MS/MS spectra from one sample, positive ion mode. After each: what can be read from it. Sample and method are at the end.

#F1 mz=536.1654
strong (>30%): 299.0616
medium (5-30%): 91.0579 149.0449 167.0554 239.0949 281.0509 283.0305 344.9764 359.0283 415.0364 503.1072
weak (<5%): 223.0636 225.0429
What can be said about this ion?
Unassigned. Eluted at 15.4 min.

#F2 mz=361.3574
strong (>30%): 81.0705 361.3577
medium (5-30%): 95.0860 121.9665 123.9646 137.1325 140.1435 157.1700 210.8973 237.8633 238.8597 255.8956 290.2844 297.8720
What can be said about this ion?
Likely formula C24H44N2 ([M+H]+, ion C24H45N2+). (p = 0.95). Eluted at 15.4 min.
Ranked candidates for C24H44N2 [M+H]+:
  CC(C)=CCCC(C)=CCN(CC=C(C)CCC=C(C)C)CCCCN (in silico), p=0.07
  CC(C)=CCCC(C)=CCCC(C)=CCN(CC=C(C)C)CCCCN (in silico), p=0.04
  something else, p=0.89
Fragment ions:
  81.0705 C6H9+
  95.0860 C7H11+
  137.1325 C10H17+
  140.1435 C9H18N+
  157.1700 C9H21N2+
  290.2844 C20H36N+
  361.3577 C24H45N2+ precursor

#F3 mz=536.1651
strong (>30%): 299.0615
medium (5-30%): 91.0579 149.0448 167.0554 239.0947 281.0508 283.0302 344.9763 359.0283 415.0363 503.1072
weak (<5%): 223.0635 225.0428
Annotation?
Unknown. Eluted at 15.2 min.

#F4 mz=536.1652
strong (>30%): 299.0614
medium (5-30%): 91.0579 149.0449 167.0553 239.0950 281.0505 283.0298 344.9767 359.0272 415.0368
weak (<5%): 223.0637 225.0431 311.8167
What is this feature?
No confident match or formula. Eluted at 14.3 min.

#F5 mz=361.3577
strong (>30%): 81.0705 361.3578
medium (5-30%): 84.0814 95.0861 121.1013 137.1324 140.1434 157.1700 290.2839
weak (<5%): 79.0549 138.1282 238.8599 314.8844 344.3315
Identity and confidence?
Likely formula C24H44N2 ([M+H]+, ion C24H45N2+). (p = 0.93). Eluted at 15.1 min.
Ranked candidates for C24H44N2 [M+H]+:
  CC(C)=CCCC(C)=CCN(CC=C(C)CCC=C(C)C)CCCCN (in silico), p=0.07
  CC(C)=CCCC(C)=CCCC(C)=CCN(CC=C(C)C)CCCCN (in silico), p=0.04
  something else, p=0.89
Fragment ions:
  79.0549 C6H7+
  81.0705 C6H9+
  84.0814 C5H10N+
  95.0861 C7H11+
  121.1013 C9H13+
  137.1324 C10H17+
  138.1282 C9H16N+
  140.1434 C9H18N+
  157.1700 C9H21N2+
  344.3315 C24H42N+
  361.3578 C24H45N2+ precursor

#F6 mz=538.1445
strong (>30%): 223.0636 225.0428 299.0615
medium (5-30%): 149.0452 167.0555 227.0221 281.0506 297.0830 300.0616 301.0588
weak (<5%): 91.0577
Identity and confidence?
Not annotated. Eluted at 14.0 min.

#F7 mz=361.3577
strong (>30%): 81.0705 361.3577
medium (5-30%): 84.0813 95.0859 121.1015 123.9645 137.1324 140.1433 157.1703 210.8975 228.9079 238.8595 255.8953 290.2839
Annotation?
Likely formula C24H44N2 ([M+H]+, ion C24H45N2+). (p = 0.94). Eluted at 15.4 min.
Ranked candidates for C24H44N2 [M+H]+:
  CC(C)=CCCC(C)=CCN(CC=C(C)CCC=C(C)C)CCCCN (in silico), p=0.07
  CC(C)=CCCC(C)=CCCC(C)=CCN(CC=C(C)C)CCCCN (in silico), p=0.04
  something else, p=0.89
Fragment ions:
  81.0705 C6H9+
  84.0813 C5H10N+
  95.0859 C7H11+
  121.1015 C9H13+
  137.1324 C10H17+
  140.1433 C9H18N+
  157.1703 C9H21N2+
  361.3577 C24H45N2+ precursor

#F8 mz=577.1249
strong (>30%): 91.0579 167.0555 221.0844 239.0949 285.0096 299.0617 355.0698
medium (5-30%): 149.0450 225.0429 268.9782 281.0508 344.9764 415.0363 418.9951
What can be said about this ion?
Unassigned. Eluted at 15.2 min.

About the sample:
Source given for the study: environmental samples
Acquired on: Q Exactive
Preparation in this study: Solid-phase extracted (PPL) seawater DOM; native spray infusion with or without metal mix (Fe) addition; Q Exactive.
Method: native electrospray, Q Exactive
Treatment: metal mix added
Setting: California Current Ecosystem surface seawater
Material: surface seawater DOM (PPL extract)
Project: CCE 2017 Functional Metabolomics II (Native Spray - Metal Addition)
